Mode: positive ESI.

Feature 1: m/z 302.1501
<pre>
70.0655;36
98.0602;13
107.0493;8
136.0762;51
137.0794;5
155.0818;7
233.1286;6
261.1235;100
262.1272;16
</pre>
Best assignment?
Ion formula probably C16H20N3O3+. (p = 0.51). Retention time: 177 s.

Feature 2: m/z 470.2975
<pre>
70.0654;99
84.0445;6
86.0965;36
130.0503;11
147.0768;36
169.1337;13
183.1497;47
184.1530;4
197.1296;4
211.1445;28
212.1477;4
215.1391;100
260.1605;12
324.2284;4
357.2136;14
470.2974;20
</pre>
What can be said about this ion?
Likely formula C22H39N5O6 ([M+H]+, ion C22H40N5O6+). Likely class: Polypeptides. (p = 0.95). Retention time: 183 s.

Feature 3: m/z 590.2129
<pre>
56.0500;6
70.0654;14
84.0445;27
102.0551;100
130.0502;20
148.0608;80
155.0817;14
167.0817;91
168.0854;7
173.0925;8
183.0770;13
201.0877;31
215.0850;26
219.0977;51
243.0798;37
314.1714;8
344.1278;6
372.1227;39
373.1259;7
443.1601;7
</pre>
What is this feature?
Likely formula C23H35N5O11S ([M+H]+, ion C23H36N5O11S+). (p = 0.99). Retention time: 179 s.
Structure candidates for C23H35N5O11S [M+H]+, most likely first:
CSCCC(NC(=O)C1CCC(=O)N1)C(=O)NC(CCC(=O)O)C(=O)NC(C)C(=O)NC(CCC(=O)O)C(=O)O (in silico): 0.23
other: 0.77

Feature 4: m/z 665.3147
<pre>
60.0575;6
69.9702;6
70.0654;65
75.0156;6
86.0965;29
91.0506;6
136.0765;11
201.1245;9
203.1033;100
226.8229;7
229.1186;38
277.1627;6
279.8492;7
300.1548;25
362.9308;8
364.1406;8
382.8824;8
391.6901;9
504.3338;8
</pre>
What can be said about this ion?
Likely formula C30H44N6O11 ([M+H]+, ion C30H45N6O11+). Likely class: Polypeptides. (p = 0.96). Retention time: 194 s.
Structure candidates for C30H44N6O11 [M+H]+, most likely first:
CC(C)CC(N)C(=O)NC(CC(=O)O)C(=O)NC(C)C(=O)NC(Cc1ccc(O)cc1)C(=O)N1CCCC1C(=O)NC(CO)C(=O)O (in silico): 0.14
other: 0.86

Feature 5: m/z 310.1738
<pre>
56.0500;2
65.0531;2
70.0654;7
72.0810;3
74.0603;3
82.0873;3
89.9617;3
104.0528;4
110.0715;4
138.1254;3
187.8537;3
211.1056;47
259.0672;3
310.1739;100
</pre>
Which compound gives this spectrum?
Likely formula C13H25N3O4 ([M+Na]+, ion C13H25N3NaO4+). (p = 0.97). Retention time: 180 s.

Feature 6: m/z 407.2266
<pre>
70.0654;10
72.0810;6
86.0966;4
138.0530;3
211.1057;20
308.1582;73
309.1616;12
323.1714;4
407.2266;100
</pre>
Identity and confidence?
Likely formula C18H32N4O5 ([M+Na]+, ion C18H32N4NaO5+). (p = 0.96). Retention time: 200 s.
Structure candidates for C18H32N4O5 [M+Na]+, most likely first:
CCC(C)C(N)C(=O)NCC(=O)N1CCCC1C(=O)NC(C(=O)O)C(C)C (in silico): 0.12
CC(C)CC(N)C(=O)NCC(=O)N1CCCC1C(=O)NC(C(=O)O)C(C)C (in silico): 0.12
other: 0.76

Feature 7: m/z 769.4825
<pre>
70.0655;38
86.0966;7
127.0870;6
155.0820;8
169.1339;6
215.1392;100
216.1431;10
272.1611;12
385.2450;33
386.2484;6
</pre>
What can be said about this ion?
Ion formula C36H65N8O10+; adduct and structure open. (p = 0.99). Retention time: 201 s.
Structure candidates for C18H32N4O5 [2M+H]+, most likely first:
CC(C)CC(N)C(=O)NCC(=O)N1CCCC1C(=O)NC(C(=O)O)C(C)C (in silico): 0.11
CCC(C)C(N)C(=O)NCC(=O)N1CCCC1C(=O)NC(C(=O)O)C(C)C (in silico): 0.09
other: 0.80

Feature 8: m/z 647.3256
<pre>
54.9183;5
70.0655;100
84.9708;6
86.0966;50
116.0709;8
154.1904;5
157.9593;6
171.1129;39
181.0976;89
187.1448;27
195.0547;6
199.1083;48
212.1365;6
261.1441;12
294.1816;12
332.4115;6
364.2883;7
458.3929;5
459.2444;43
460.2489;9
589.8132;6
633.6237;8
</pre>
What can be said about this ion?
Likely formula C27H46N6O12 ([M+H]+, ion C27H47N6O12+). (p = 0.97). Retention time: 178 s.

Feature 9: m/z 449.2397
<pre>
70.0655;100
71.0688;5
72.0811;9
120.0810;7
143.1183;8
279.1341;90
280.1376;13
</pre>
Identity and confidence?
Likely formula C22H32N4O6 ([M+H]+, ion C22H33N4O6+). (p = 0.97). Retention time: 193 s.
Structure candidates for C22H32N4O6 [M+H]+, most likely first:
CCC(C)C(NC(=O)CN)C(=O)N1CCCC1C(=O)NC(Cc1ccc(O)cc1)C(=O)O (in silico): 0.09
CC(C)CC(NC(=O)CN)C(=O)N1CCCC1C(=O)NC(Cc1ccc(O)cc1)C(=O)O (in silico): 0.03
other: 0.88

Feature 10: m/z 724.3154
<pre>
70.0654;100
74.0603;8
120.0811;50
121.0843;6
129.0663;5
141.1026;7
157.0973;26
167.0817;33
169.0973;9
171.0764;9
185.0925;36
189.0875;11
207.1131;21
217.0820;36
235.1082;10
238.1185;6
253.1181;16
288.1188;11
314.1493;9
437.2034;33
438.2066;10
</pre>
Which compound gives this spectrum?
Likely formula C31H45N7O13 ([M+H]+, ion C31H46N7O13+). Likely class: Polypeptides. (p = 0.93). Retention time: 198 s.
Structure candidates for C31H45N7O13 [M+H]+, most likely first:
CC(NC(=O)C(CC(=O)O)NC(=O)C(N)C(C)O)C(=O)N1CCCC1C(=O)NC(CO)C(=O)NC(Cc1ccccc1)C(=O)NC(CO)C(=O)O (in silico): 0.20
other: 0.80

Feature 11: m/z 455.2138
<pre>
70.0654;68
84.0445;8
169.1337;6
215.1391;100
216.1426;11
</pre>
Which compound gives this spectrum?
Ion formula C20H31N4O8+; adduct and structure open. (p = 0.96). Retention time: 184 s.

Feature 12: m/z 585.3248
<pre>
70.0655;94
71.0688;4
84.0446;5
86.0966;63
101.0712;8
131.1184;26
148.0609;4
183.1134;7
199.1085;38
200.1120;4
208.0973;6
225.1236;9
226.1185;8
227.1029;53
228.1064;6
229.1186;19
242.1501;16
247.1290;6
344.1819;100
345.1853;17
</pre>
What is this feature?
Likely formula C26H44N6O9 ([M+H]+, ion C26H45N6O9+). (p = 0.97). Retention time: 201 s.
Structure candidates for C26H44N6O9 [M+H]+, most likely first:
CC(C)CC(N)C(=O)NC(CCC(N)=O)C(=O)N1CCCC1C(=O)NC(CCC(=O)O)C(=O)NC(C(=O)O)C(C)C (in silico): 0.10
other: 0.90

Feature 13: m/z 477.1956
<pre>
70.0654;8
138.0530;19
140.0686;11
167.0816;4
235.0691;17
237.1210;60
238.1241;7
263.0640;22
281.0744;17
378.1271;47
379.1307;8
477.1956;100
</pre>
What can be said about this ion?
Likely formula C20H30N4O8 ([M+Na]+, ion C20H30N4NaO8+). (p = 0.93). Retention time: 183 s.
Structure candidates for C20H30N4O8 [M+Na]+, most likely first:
CC(C)C(NC(=O)C1CCCN1C(=O)C(CCC(=O)O)NC(=O)C1CCC(=O)N1)C(=O)O (in silico): 0.21
other: 0.79

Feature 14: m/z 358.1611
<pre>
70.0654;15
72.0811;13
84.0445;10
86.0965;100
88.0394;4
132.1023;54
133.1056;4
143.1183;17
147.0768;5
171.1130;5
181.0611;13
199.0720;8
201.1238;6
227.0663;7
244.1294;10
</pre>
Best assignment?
Likely formula C15H23N3O7 ([M+H]+, ion C15H24N3O7+). (p = 0.91). Retention time: 198 s.
Structure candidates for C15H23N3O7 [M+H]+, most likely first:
CCC(C)C(NC(=O)C(CC(=O)O)NC(=O)C1CCC(=O)N1)C(=O)O (in silico): 0.14
other: 0.86

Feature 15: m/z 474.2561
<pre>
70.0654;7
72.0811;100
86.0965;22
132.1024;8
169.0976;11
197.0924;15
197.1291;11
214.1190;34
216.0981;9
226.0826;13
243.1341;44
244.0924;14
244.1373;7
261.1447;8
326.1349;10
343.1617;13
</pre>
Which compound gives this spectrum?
Likely formula C20H35N5O8 ([M+H]+, ion C20H36N5O8+). (p = 0.97). Retention time: 176 s.

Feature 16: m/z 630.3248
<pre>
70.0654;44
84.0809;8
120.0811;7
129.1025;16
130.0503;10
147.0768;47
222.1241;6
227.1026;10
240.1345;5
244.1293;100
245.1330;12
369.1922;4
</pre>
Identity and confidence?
Likely formula C30H43N7O8 ([M+H]+, ion C30H44N7O8+). (p = 0.99). Retention time: 196 s.
Structure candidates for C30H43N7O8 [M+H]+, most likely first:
NCCCCC(NC(=O)C1CCC(=O)N1)C(=O)NC(Cc1ccccc1)C(=O)N1CCCC1C(=O)NC(CCC(N)=O)C(=O)O (in silico): 0.23
other: 0.77

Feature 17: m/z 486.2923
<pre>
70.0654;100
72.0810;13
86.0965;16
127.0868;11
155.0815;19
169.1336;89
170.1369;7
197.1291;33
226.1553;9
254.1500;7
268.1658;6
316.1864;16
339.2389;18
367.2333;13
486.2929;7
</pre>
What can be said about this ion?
Likely formula C22H39N5O7 ([M+H]+, ion C22H40N5O7+). (p = 0.97). Retention time: 192 s.

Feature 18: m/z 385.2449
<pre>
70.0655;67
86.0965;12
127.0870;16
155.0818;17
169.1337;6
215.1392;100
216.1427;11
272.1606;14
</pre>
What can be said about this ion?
Likely formula C18H32N4O5 ([M+H]+, ion C18H33N4O5+). (p = 0.99). Retention time: 201 s.
Structure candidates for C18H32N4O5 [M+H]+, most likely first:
CC(C)CC(N)C(=O)NCC(=O)N1CCCC1C(=O)NC(C(=O)O)C(C)C (in silico): 0.11
CCC(C)C(N)C(=O)NCC(=O)N1CCCC1C(=O)NC(C(=O)O)C(C)C (in silico): 0.09
other: 0.80

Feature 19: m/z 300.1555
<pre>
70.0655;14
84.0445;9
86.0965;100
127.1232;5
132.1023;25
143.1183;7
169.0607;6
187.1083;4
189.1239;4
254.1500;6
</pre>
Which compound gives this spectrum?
Ion formula probably C13H22N3O5+. (p = 0.75). Retention time: 193 s.

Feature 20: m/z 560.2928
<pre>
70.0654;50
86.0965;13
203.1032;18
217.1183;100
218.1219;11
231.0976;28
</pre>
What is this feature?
Likely formula C24H41N5O10 ([M+H]+, ion C24H42N5O10+). Likely class: Polypeptides. (p = 0.98). Retention time: 188 s.
Structure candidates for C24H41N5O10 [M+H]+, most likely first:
CCC(C)C(NC(=O)C(CCC(=O)O)NC(=O)C(N)C(C)O)C(=O)N1CCCC1C(=O)NC(C(=O)O)C(C)O (in silico): 0.20
other: 0.80

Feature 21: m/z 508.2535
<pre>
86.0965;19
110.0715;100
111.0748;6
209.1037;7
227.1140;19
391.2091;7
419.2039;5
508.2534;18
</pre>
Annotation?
Likely formula C22H33N7O7 ([M+H]+, ion C22H34N7O7+). (p = 0.96). Retention time: 173 s.
Structure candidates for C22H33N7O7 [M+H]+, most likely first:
CCC(C)C(NC(=O)CNC(=O)C1CCC(=O)N1)C(=O)NC(Cc1cnc[nH]1)C(=O)NC(C)C(=O)O (in silico): 0.21
other: 0.79

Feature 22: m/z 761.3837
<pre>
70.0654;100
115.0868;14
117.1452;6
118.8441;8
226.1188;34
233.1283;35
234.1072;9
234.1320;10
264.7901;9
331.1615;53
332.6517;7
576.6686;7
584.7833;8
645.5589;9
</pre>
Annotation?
Likely formula C35H52N8O11 ([M+H]+, ion C35H53N8O11+). Likely class: Carboxylic acids and derivatives. (p = 0.95). Retention time: 192 s.
Structure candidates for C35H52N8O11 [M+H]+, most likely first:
CC(N)C(=O)NC(C(=O)N1CCCC1C(=O)NC(Cc1ccc(O)cc1)C(=O)N1CCCC1C(=O)NC(CCC(N)=O)C(=O)NC(CO)C(=O)O)C(C)C (in silico): 0.13
other: 0.87

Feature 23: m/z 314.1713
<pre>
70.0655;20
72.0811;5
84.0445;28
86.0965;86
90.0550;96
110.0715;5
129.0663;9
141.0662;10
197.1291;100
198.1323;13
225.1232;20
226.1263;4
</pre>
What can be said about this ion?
Ion formula C14H24N3O5+; adduct and structure open. (p = 1.00). Retention time: 190 s.

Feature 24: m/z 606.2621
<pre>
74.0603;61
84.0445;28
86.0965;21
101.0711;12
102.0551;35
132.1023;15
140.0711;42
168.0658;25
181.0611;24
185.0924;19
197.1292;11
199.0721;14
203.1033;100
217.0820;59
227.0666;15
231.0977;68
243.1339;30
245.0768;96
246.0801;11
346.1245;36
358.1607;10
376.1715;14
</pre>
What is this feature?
Likely formula C24H39N5O13 ([M+H]+, ion C24H40N5O13+). (p = 0.97). Retention time: 177 s.

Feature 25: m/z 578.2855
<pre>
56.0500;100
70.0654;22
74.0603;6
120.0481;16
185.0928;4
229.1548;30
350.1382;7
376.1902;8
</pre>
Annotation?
Likely formula C24H43N5O9S ([M+H]+, ion C24H44N5O9S+). (p = 0.99). Retention time: 175 s.
Structure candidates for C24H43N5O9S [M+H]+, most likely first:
CC(C)CC(NC(=O)C1CCCN1C(=O)C(CCS(C)=O)NC(=O)C(NC(=O)C(N)C(C)O)C(C)O)C(=O)O (in silico): 0.10
CCC(C)C(NC(=O)C1CCCN1C(=O)C(CCS(C)=O)NC(=O)C(NC(=O)C(N)C(C)O)C(C)O)C(=O)O (in silico): 0.03
other: 0.87

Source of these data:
Source: Staphylococcus aureus
MS platform: Q Exactive
Preparation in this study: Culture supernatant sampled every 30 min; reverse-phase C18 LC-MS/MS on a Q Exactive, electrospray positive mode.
Sample metadata: medium: cation-adjusted Mueller-Hinton broth; material: culture supernatant; method: C18 reverse phase, positive ESI, Q Exactive; strain: USA300; time: 210 min
Dataset: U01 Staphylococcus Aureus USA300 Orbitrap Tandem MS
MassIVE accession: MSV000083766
